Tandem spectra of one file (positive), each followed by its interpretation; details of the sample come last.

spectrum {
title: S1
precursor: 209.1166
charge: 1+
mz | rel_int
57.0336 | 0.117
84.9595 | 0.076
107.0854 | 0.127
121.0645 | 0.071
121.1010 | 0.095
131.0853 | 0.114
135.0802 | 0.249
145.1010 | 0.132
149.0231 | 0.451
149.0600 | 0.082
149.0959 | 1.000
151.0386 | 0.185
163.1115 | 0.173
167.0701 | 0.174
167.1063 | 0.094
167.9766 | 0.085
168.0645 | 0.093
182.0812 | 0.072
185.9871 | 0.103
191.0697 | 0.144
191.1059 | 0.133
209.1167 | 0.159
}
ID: Ion formula C12H17O3+; adduct and structure open. (p = 1.00). Eluted at 2.0 min.
Peak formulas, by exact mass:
- 57.0336 C3H5O+
- 107.0854 C8H11+
- 121.0645 C8H9O+ (loss of C4H8O2)
- 131.0853 C10H11+ (loss of C2H6O3)
- 135.0802 C9H11O+ (loss of C3H6O2)
- 145.1010 C11H13+ (loss of CH2O2 + H2O)
- 149.0600 C9H9O2+ (loss of C3H8O)
- 149.0959 C10H13O+ (loss of C2H4O2)
- 151.0386 C8H7O3+ (loss of C4H10)
- 163.1115 C11H15O+ (loss of CH2O2)
- 167.0701 C9H11O3+ (loss of C3H6)
- 167.1063 C10H15O2+ (loss of C2H2O)
- 191.1059 C12H15O2+ (loss of H2O)
- 209.1167 C12H17O3+ precursor

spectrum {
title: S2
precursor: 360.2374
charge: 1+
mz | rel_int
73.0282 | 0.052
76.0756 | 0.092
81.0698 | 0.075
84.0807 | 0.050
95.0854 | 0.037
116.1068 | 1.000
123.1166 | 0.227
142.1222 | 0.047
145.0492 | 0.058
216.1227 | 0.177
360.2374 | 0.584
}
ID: C18H34NO6+; most likely C18H33NO6 as [M+H]+. No structure assigned. (p = 0.95). Eluted at 2.0 min.
Peak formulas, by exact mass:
- 73.0282 C3H5O2+
- 76.0756 C3H10NO+
- 81.0698 C6H9+
- 84.0807 C5H10N+
- 116.1068 C6H14NO+
- 123.1166 C9H15+
- 142.1222 C8H16NO+
- 145.0492 C6H9O4+
- 216.1227 C10H18NO4+
- 360.2374 C18H34NO6+ precursor

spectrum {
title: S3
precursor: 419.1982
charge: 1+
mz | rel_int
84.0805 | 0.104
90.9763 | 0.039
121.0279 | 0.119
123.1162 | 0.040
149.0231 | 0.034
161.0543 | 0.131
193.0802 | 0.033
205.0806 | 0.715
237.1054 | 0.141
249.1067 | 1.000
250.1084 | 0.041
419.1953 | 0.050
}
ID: No annotation. Eluted at 2.1 min.

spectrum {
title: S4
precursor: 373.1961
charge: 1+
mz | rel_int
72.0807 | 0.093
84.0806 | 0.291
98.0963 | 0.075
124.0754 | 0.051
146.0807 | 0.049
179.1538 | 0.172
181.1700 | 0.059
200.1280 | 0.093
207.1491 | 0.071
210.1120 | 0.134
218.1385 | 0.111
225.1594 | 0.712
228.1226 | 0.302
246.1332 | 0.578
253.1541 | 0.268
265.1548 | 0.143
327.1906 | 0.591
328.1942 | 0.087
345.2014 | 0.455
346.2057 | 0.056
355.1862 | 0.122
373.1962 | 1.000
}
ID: Ion formula C17H29N2O7+; adduct and structure open. (p = 0.99). Eluted at 2.1 min.
Peak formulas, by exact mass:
- 72.0807 C4H10N+
- 84.0806 C5H10N+
- 98.0963 C6H12N+
- 124.0754 C7H10NO+
- 146.0807 C6H12NO3+
- 179.1538 C11H19N2+
- 181.1700 C11H21N2+
- 200.1280 C10H18NO3+
- 207.1491 C12H19N2O+
- 210.1120 C11H16NO3+
- 218.1385 C10H20NO4+
- 225.1594 C12H21N2O2+
- 228.1226 C11H18NO4+
- 246.1332 C11H20NO5+
- 253.1541 C13H21N2O3+
- 265.1548 C14H21N2O3+
- 327.1906 C16H27N2O5+ (loss of CH2O2)
- 345.2014 C16H29N2O6+ (loss of CO)
- 355.1862 C17H27N2O6+ (loss of H2O)
- 373.1962 C17H29N2O7+ precursor

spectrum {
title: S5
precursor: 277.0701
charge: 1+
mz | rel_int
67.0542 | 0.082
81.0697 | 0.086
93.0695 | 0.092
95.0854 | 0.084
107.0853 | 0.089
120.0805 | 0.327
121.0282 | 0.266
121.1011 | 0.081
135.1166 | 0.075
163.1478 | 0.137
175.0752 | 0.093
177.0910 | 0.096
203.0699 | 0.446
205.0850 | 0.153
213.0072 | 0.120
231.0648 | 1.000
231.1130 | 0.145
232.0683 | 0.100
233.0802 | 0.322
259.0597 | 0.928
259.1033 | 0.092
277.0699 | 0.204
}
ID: C14H13O6+ fits the precursor and fragments; [M+H]+ of C14H12O6. Structure not assigned. Eluted at 2.1 min.
Peak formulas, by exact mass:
- 67.0542 C5H7+
- 81.0697 C6H9+
- 93.0695 C7H9+
- 121.0282 C7H5O2+
- 175.0752 C11H11O2+
- 177.0910 C11H13O2+ (loss of C3O4)
- 203.0699 C12H11O3+ (loss of C2H2O3)
- 205.0850 C12H13O3+ (loss of C2O3)
- 231.0648 C13H11O4+ (loss of CH2O2)
- 233.0802 C13H13O4+ (loss of CO2)
- 259.0597 C14H11O5+ (loss of H2O)
- 277.0699 C14H13O6+ precursor

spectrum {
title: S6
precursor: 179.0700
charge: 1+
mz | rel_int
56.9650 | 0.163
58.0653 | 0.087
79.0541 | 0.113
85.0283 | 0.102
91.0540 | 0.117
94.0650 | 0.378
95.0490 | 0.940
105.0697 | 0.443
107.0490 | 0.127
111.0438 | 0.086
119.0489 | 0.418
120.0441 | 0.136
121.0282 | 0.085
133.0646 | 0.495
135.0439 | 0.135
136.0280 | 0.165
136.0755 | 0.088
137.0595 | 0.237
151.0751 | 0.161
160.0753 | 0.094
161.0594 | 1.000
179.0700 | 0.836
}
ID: Ion formula C10H11O3+; adduct and structure open. (p = 1.00). Eluted at 2.1 min.
Peak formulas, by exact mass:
- 79.0541 C6H7+
- 85.0283 C4H5O2+ (loss of C6H6O)
- 91.0540 C7H7+ (loss of C3H4O3)
- 95.0490 C6H7O+ (loss of C4H4O2)
- 105.0697 C8H9+ (loss of C2H2O3)
- 107.0490 C7H7O+ (loss of C3H4O2)
- 111.0438 C6H7O2+ (loss of C4H4O)
- 119.0489 C8H7O+ (loss of C2H4O2)
- 121.0282 C7H5O2+ (loss of C3H6O)
- 133.0646 C9H9O+ (loss of CH2O2)
- 135.0439 C8H7O2+ (loss of C2H4O)
- 137.0595 C8H9O2+ (loss of C2H2O)
- 151.0751 C9H11O2+ (loss of CO)
- 161.0594 C10H9O2+ (loss of H2O)
- 179.0700 C10H11O3+ precursor

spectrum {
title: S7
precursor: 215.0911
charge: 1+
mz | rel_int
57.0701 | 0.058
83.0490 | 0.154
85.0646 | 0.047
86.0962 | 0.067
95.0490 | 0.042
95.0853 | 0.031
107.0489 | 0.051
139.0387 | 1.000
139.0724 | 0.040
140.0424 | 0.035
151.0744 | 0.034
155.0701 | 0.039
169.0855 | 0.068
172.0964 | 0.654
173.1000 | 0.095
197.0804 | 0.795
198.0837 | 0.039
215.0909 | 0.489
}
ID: C10H15O5+; most likely C10H14O5 as [M+H]+. No structure assigned. (p = 0.97). Eluted at 2.1 min.
Chance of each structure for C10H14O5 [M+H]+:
- COc1cc(C(O)C(C)O)oc(=O)c1C (in silico), p=8%
- COc1cc(=O)oc(C(O)C(C)O)c1C (in silico), p=3%
- none of these, p=89%
Peak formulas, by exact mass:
- 57.0701 C4H9+
- 83.0490 C5H7O+
- 85.0646 C5H9O+
- 95.0490 C6H7O+
- 107.0489 C7H7O+
- 139.0387 C7H7O3+ (loss of C3H8O2)
- 169.0855 C9H13O3+ (loss of CH2O2)
- 197.0804 C10H13O4+ (loss of H2O)
- 215.0909 C10H15O5+ precursor

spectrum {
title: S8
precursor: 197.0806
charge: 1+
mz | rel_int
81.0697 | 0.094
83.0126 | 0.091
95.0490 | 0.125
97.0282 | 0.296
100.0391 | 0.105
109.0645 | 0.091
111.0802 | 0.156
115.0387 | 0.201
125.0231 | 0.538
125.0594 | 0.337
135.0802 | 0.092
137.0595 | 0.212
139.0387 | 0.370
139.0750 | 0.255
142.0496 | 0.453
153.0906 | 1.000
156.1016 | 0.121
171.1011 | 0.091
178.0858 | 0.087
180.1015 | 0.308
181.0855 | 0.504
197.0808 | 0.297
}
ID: Ion formula C10H13O4+; adduct and structure open. (p = 0.99). Eluted at 2.1 min.
Peak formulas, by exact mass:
- 81.0697 C6H9+
- 83.0126 C4H3O2+
- 95.0490 C6H7O+
- 97.0282 C5H5O2+
- 109.0645 C7H9O+ (loss of C3H4O3)
- 111.0802 C7H11O+ (loss of C3H2O3)
- 115.0387 C5H7O3+ (loss of C5H6O)
- 125.0231 C6H5O3+ (loss of C4H8O)
- 125.0594 C7H9O2+ (loss of C3H4O2)
- 135.0802 C9H11O+ (loss of CH2O3)
- 137.0595 C8H9O2+ (loss of C2H4O2)
- 139.0387 C7H7O3+ (loss of C3H6O)
- 139.0750 C8H11O2+ (loss of C2H2O2)
- 153.0906 C9H13O2+ (loss of CO2)
- 197.0808 C10H13O4+ precursor

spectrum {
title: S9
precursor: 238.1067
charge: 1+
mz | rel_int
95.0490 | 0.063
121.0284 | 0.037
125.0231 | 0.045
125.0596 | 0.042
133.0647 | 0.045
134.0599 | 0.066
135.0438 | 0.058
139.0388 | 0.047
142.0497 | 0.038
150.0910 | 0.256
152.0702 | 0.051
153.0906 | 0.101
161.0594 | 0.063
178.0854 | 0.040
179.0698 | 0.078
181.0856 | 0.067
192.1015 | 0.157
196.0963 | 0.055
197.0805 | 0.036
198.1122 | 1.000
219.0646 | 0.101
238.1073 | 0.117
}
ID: Ion formula C12H16NO4+; adduct and structure open. (p = 0.98). Eluted at 2.1 min.
Peak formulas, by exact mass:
- 95.0490 C6H7O+
- 125.0231 C6H5O3+
- 125.0596 C7H9O2+
- 133.0647 C9H9O+
- 134.0599 C8H8NO+
- 135.0438 C8H7O2+
- 139.0388 C7H7O3+ (loss of C5H9NO)
- 150.0910 C9H12NO+ (loss of C3H4O3)
- 152.0702 C8H10NO2+ (loss of C4H6O2)
- 153.0906 C9H13O2+ (loss of C3H3NO2)
- 161.0594 C10H9O2+ (loss of C2H7NO2)
- 178.0854 C10H12NO2+ (loss of C2H4O2)
- 179.0698 C10H11O3+ (loss of C2H5NO)
- 181.0856 C10H13O3+ (loss of C2H3NO)
- 192.1015 C11H14NO2+ (loss of CH2O2)
- 196.0963 C10H14NO3+ (loss of C2H2O)
- 238.1073 C12H16NO4+ precursor

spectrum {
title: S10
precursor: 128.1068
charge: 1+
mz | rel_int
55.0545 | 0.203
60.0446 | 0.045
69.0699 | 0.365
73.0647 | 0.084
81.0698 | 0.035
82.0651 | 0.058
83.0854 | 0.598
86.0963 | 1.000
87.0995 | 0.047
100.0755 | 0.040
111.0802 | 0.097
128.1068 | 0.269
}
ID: Ion formula C7H14NO+; adduct and structure open. (p = 1.00). Eluted at 2.3 min.
Peak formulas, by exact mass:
- 55.0545 C4H7+ (loss of C3H7NO)
- 60.0446 C2H6NO+ (loss of C5H8)
- 69.0699 C5H9+ (loss of C2H5NO)
- 73.0647 C4H9O+ (loss of C3H5N)
- 82.0651 C5H8N+ (loss of C2H6O)
- 83.0854 C6H11+ (loss of CH3NO)
- 86.0963 C5H12N+ (loss of C2H2O)
- 111.0802 C7H11O+ (loss of NH3)
- 128.1068 C7H14NO+ precursor

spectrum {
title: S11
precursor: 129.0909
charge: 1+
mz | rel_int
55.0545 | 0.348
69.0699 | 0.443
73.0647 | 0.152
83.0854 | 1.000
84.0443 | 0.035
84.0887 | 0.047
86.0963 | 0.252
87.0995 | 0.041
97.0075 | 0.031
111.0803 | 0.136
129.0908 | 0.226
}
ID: Best formula C7H12O2 as [M+H]+; not identified further. Eluted at 2.3 min.
Peak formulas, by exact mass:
- 55.0545 C4H7+ (loss of C3H6O2)
- 69.0699 C5H9+ (loss of C2H4O2)
- 73.0647 C4H9O+ (loss of C3H4O)
- 83.0854 C6H11+ (loss of CH2O2)
- 111.0803 C7H11O+ (loss of H2O)
- 129.0908 C7H13O2+ precursor

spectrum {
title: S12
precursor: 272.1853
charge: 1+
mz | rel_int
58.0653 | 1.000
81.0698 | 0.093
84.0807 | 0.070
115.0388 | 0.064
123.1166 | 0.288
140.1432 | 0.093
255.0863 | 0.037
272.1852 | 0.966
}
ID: C14H26NO4+; most likely C14H25NO4 as [M+H]+. No structure assigned. Class: Fatty Acyls. (p = 0.97). Eluted at 2.3 min.
Chance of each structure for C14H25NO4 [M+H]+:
- COC(=O)CCC(=O)OC1CC(C)(C)NC(C)(C)C1, p=25%
- CC1(C)CC(OC(=O)CCCC(=O)O)CC(C)(C)N1, p=23%
- CC(CC(=O)OC1CC(C)(C)NC(C)(C)C1)C(=O)O, p=4%
- none of these, p=48%
Peak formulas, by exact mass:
- 58.0653 C3H8N+
- 81.0698 C6H9+
- 84.0807 C5H10N+
- 115.0388 C5H7O3+
- 123.1166 C9H15+
- 140.1432 C9H18N+
- 272.1852 C14H26NO4+ precursor

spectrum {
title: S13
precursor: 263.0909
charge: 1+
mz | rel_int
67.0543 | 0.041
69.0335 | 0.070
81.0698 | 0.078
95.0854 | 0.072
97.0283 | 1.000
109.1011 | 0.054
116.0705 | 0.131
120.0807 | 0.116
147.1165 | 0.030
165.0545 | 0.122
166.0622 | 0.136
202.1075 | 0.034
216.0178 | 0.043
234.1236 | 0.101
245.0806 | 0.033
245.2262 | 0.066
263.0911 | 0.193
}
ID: Formula only (level 4): ion C14H15O5+; adduct uncertain. Eluted at 2.3 min.
Peak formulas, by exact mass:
- 67.0543 C5H7+
- 69.0335 C4H5O+
- 81.0698 C6H9+
- 95.0854 C7H11+
- 97.0283 C5H5O2+
- 165.0545 C9H9O3+ (loss of C5H6O2)
- 166.0622 C9H10O3+•
- 263.0911 C14H15O5+ precursor

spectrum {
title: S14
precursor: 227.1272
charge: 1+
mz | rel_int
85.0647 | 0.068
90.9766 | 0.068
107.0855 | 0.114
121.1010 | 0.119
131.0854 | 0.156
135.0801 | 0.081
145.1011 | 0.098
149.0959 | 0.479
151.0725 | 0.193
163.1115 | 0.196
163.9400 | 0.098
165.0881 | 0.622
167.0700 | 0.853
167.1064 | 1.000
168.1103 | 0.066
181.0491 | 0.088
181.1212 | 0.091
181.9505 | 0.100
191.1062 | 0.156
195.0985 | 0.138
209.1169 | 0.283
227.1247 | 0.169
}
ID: C12H19O4+; most likely C12H18O4 as [M+H]+. No structure assigned. (p = 0.95). Eluted at 2.3 min.
Peak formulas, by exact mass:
- 85.0647 C5H9O+
- 107.0855 C8H11+
- 131.0854 C10H11+ (loss of C2H8O4)
- 135.0801 C9H11O+ (loss of C3H8O3)
- 145.1011 C11H13+ (loss of CH6O4)
- 149.0959 C10H13O+ (loss of C2H6O3)
- 163.1115 C11H15O+ (loss of CH2O2 + H2O)
- 167.0700 C9H11O3+ (loss of C3H8O)
- 167.1064 C10H15O2+ (loss of C2H4O2)
- 181.1212 C11H17O2+ (loss of CH2O2)
- 191.1062 C12H15O2+ (loss of 2 H2O)
- 209.1169 C12H17O3+ (loss of H2O)
- 227.1247 C12H19O4+ precursor

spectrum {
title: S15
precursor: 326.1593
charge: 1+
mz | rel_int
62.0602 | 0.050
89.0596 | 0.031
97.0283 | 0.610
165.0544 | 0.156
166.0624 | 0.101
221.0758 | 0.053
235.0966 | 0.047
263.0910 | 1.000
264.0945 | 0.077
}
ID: C16H24NO6+; most likely C16H20O6 as [M+NH4]+. No structure assigned. (p = 0.97). Eluted at 2.3 min.
Peak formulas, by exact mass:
- 97.0283 C5H5O2+
- 165.0544 C9H9O3+
- 166.0624 C9H10O3+•
- 235.0966 C13H15O4+ (loss of C3H9NO2)
- 263.0910 C14H15O5+ (loss of C2H9NO)

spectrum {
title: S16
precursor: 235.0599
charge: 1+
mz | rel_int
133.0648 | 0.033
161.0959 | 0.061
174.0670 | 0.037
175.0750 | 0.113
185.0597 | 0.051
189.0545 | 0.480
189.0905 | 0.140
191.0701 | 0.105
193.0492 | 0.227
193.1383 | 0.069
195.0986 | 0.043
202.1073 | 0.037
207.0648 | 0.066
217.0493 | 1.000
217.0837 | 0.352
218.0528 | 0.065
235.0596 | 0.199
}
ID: C12H11O5+; most likely C12H10O5 as [M+H]+. No structure assigned. (p = 0.91). Eluted at 2.4 min.
Chance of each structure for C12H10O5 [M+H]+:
- Cc1cc(=O)c2c(CC(=O)O)cc(O)cc2o1, p=12%
- Anhydrobrazilic Acid, COc1ccc2c(=O)c(CC(=O)O)coc2c1, p=8%
- 6-acetyl-5,7-dihydroxy-2-methylchromen-4-one, CC(=O)c1c(O)cc2oc(C)cc(=O)c2c1O, p=4%
- none of these, p=76%
Peak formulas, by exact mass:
- 189.0545 C11H9O3+ (loss of CH2O2)
- 191.0701 C11H11O3+ (loss of CO2)
- 193.0492 C10H9O4+ (loss of C2H2O)
- 207.0648 C11H11O4+ (loss of CO)
- 217.0493 C12H9O4+ (loss of H2O)
- 235.0596 C12H11O5+ precursor

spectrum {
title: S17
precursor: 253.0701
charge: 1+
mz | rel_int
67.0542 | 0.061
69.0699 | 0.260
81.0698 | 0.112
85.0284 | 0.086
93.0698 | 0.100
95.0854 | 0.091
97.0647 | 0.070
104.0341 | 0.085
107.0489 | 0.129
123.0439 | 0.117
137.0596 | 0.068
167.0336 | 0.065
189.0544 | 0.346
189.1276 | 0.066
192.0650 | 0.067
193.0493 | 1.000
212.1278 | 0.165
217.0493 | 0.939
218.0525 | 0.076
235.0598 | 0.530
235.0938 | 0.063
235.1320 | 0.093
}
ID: C12H13O6+; most likely C12H12O6 as [M+H]+. No structure assigned. (p = 0.97). Eluted at 2.4 min.
Chance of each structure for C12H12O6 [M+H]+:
- CC1(O)CC(=O)c2c(CC(=O)O)cc(O)cc2O1 (in silico), p=12%
- none of these, p=88%
Peak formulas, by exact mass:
- 67.0542 C5H7+
- 69.0699 C5H9+
- 81.0698 C6H9+
- 85.0284 C4H5O2+
- 93.0698 C7H9+
- 97.0647 C6H9O+
- 107.0489 C7H7O+
- 123.0439 C7H7O2+
- 137.0596 C8H9O2+
- 167.0336 C8H7O4+ (loss of C4H6O2)
- 189.0544 C11H9O3+ (loss of CH2O2 + H2O)
- 193.0493 C10H9O4+ (loss of C2H4O2)
- 217.0493 C12H9O4+ (loss of 2 H2O)
- 235.0598 C12H11O5+ (loss of H2O)

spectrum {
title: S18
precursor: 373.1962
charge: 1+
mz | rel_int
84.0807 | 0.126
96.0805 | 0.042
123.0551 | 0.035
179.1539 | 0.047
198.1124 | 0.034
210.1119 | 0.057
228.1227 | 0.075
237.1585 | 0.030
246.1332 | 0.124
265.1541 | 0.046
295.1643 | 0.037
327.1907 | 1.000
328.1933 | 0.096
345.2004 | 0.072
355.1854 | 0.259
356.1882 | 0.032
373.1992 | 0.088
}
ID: C17H29N2O7+; most likely C17H28N2O7 as [M+H]+. No structure assigned. (p = 0.94). Eluted at 2.4 min.
Peak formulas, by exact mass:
- 84.0807 C5H10N+
- 96.0805 C6H10N+
- 179.1539 C11H19N2+
- 210.1119 C11H16NO3+
- 228.1227 C11H18NO4+
- 246.1332 C11H20NO5+
- 265.1541 C14H21N2O3+
- 327.1907 C16H27N2O5+ (loss of CH2O2)
- 345.2004 C16H29N2O6+ (loss of CO)
- 355.1854 C17H27N2O6+ (loss of H2O)
- 373.1992 C17H29N2O7+ precursor

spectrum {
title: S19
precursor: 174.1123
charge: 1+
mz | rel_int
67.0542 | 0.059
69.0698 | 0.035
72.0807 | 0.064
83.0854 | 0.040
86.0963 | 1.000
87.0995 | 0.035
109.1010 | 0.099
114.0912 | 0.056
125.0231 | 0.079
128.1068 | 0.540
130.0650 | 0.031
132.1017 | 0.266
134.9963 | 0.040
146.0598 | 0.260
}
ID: [M+H]+ of C8H15NO3. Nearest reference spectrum N-acetyl-l-leucine, OC(=O)C(CC(C)C)NC(C)=O; the fit is partial, so an isomer is as likely. Alternative with the same formula: N-Acetyl-D-allo-isoleucine (CCC(C)C(N=C(C)O)C(=O)O). (Organic acids and derivatives > Carboxylic acids and derivatives). Eluted at 2.4 min.
Peak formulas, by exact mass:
- 86.0963 C5H12N+ (loss of C3H4O3)
- 128.1068 C7H14NO+ (loss of CH2O2)
- 132.1017 C6H14NO2+ (loss of C2H2O)

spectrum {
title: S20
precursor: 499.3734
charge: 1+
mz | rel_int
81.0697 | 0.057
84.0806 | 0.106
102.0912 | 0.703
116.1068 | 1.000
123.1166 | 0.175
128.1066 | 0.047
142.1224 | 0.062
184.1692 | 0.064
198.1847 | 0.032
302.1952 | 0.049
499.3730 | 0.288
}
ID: C27H51N2O6+; most likely C27H50N2O6 as [M+H]+. No structure assigned. (p = 0.97). Eluted at 2.4 min.
Peak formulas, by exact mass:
- 81.0697 C6H9+
- 84.0806 C5H10N+
- 102.0912 C5H12NO+
- 116.1068 C6H14NO+
- 123.1166 C9H15+
- 128.1066 C7H14NO+
- 142.1224 C8H16NO+
- 184.1692 C11H22NO+
- 302.1952 C15H28NO5+
- 499.3730 C27H51N2O6+ precursor

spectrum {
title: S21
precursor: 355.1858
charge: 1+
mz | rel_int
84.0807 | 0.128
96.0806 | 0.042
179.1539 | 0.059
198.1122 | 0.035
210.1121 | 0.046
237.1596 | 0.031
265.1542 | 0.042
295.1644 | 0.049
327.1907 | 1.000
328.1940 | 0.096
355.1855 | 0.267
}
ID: Ion formula C17H27N2O6+; adduct and structure open. (p = 0.99) Co-elutes with S18, which gives this ion as a fragment: possibly formed in the source. Eluted at 2.5 min.
Peak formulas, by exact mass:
- 84.0807 C5H10N+
- 96.0806 C6H10N+
- 179.1539 C11H19N2+
- 210.1121 C11H16NO3+
- 265.1542 C14H21N2O3+ (loss of C3H6O3)
- 295.1644 C15H23N2O4+ (loss of C2H4O2)
- 327.1907 C16H27N2O5+ (loss of CO)
- 355.1855 C17H27N2O6+ precursor

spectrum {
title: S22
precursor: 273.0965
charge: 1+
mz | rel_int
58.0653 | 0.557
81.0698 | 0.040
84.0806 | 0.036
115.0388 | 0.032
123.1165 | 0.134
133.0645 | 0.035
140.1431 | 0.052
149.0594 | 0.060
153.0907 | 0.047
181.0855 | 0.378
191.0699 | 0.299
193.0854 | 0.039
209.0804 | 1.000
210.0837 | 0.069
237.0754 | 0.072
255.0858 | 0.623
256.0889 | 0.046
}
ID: C12H17O7+; most likely C12H16O7 as [M+H]+. No structure assigned. (p = 0.99). Eluted at 2.5 min.
Peak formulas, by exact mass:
- 123.1165 C9H15+
- 149.0594 C9H9O2+
- 153.0907 C9H13O2+
- 181.0855 C10H13O3+ (loss of C2H4O4)
- 191.0699 C11H11O3+ (loss of CH6O4)
- 209.0804 C11H13O4+ (loss of CH2O2 + H2O)
- 237.0754 C12H13O5+ (loss of 2 H2O)
- 255.0858 C12H15O6+ (loss of H2O)

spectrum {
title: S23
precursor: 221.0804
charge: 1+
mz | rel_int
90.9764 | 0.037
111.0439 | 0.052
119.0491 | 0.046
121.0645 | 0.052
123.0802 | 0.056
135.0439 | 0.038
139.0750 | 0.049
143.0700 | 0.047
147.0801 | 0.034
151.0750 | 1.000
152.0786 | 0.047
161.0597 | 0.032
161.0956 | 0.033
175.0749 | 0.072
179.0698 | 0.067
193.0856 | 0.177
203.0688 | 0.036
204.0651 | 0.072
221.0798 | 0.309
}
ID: Ion formula C12H13O4+; adduct and structure open. (p = 0.99). Eluted at 2.5 min.
Peak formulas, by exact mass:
- 111.0439 C6H7O2+
- 119.0491 C8H7O+
- 121.0645 C8H9O+
- 123.0802 C8H11O+ (loss of C4H2O3)
- 139.0750 C8H11O2+ (loss of C4H2O2)
- 151.0750 C9H11O2+ (loss of C3H2O2)
- 175.0749 C11H11O2+ (loss of CH2O2)
- 179.0698 C10H11O3+ (loss of C2H2O)
- 193.0856 C11H13O3+ (loss of CO)
- 221.0798 C12H13O4+ precursor

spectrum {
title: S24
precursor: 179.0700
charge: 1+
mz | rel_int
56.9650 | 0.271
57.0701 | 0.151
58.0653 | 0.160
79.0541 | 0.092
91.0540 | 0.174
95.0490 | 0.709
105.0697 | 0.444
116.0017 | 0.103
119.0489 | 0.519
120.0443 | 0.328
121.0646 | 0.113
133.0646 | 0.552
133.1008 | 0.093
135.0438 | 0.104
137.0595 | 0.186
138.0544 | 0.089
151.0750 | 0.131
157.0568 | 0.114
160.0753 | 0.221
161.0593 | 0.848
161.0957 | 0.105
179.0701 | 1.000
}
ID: C10H11O3+; most likely C10H10O3 as [M+H]+. No structure assigned. (p = 0.88). Eluted at 2.5 min.
Peak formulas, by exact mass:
- 79.0541 C6H7+
- 91.0540 C7H7+ (loss of C3H4O3)
- 95.0490 C6H7O+ (loss of C4H4O2)
- 105.0697 C8H9+ (loss of C2H2O3)
- 119.0489 C8H7O+ (loss of C2H4O2)
- 121.0646 C8H9O+ (loss of C2H2O2)
- 133.0646 C9H9O+ (loss of CH2O2)
- 135.0438 C8H7O2+ (loss of C2H4O)
- 137.0595 C8H9O2+ (loss of C2H2O)
- 151.0750 C9H11O2+ (loss of CO)
- 161.0593 C10H9O2+ (loss of H2O)
- 179.0701 C10H11O3+ precursor

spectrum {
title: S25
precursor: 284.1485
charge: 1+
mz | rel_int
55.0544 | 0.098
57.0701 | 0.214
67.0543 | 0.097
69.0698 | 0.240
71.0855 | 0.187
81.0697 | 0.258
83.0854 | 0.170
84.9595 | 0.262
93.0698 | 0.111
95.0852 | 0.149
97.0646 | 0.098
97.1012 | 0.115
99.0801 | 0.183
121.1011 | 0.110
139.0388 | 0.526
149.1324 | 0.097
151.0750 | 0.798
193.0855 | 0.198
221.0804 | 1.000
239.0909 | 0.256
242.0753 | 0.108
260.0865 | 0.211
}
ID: C14H22NO5+; most likely C14H18O5 as [M+NH4]+. No structure assigned. (p = 0.95). Eluted at 2.5 min.
Peak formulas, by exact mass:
- 55.0544 C4H7+
- 57.0701 C4H9+
- 67.0543 C5H7+
- 69.0698 C5H9+
- 71.0855 C5H11+
- 81.0697 C6H9+
- 83.0854 C6H11+
- 93.0698 C7H9+
- 95.0852 C7H11+
- 97.0646 C6H9O+
- 97.1012 C7H13+
- 99.0801 C6H11O+
- 139.0388 C7H7O3+
- 149.1324 C11H17+
- 151.0750 C9H11O2+
- 193.0855 C11H13O3+ (loss of C3H9NO2)
- 221.0804 C12H13O4+ (loss of C2H9NO)
- 239.0909 C12H15O5+ (loss of C2H7N)

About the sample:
Sample origin: Alternaria
Acquired on: Q Exactive
Run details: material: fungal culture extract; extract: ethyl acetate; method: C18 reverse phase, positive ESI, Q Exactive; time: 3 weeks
Data set: Chemical and Genetic Fungal Diversity
